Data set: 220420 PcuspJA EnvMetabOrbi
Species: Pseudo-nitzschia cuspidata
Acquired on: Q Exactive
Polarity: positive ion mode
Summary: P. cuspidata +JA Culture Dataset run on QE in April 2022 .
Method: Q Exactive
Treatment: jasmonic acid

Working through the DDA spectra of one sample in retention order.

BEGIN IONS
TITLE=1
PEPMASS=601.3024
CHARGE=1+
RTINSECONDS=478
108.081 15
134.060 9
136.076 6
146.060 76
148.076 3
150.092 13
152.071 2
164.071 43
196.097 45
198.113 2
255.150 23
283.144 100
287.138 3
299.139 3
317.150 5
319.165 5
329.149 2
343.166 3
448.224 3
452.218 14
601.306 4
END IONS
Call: Composition C34H41N4O6+; not identified further. Likely class: Tetrapyrroles and derivatives.
Annotated peaks: 108.081 C7H10N+ | 134.060 C8H8NO+ | 136.076 C8H10NO+ | 146.060 C9H8NO+ | 150.092 C9H12NO+ | 164.071 C9H10NO2+ | 196.097 C10H14NO3+ | 255.150 C16H19N2O+ | 283.144 C17H19N2O2+ | 317.150 C17H21N2O4+ | 319.165 C17H23N2O4+ | 452.218 C25H30N3O5+ | 601.306 C34H41N4O6+ (precursor)

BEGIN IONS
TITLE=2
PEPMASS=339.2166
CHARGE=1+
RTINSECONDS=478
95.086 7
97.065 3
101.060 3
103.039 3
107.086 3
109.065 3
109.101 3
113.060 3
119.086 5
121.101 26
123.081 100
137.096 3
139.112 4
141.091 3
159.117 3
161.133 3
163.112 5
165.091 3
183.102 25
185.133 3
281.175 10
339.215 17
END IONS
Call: Composition C19H31O5+; not identified further.
Annotated peaks: 95.086 C7H11+ | 119.086 C9H11+ | 139.112 C9H15O+ | 163.112 C11H15O+ | 183.102 C10H15O3+ | 281.175 C16H25O4+ (C3H6O lost) | 339.215 C19H31O5+ (precursor)

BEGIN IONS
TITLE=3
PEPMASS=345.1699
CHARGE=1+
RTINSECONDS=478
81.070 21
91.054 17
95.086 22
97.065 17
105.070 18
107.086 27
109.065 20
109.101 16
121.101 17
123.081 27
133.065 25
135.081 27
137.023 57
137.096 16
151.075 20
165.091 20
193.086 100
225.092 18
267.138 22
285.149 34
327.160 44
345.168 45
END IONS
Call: Composition C20H25O5+; not identified further.
Annotated peaks: 81.070 C6H9+ | 91.054 C7H7+ | 95.086 C7H11+ | 97.065 C6H9O+ | 105.070 C8H9+ | 107.086 C8H11+ | 109.065 C7H9O+ | 109.101 C8H13+ | 133.065 C9H9O+ | 135.081 C9H11O+ | 137.023 C7H5O3+ | 151.075 C9H11O2+ | 165.091 C10H13O2+ | 193.086 C11H13O3+ | 225.092 C15H13O2+ | 267.138 C18H19O2+ (C2H6O3 lost) | 285.149 C18H21O3+ (C2H4O2 lost) | 327.160 C20H23O4+ (H2O lost) | 345.168 C20H25O5+ (precursor)
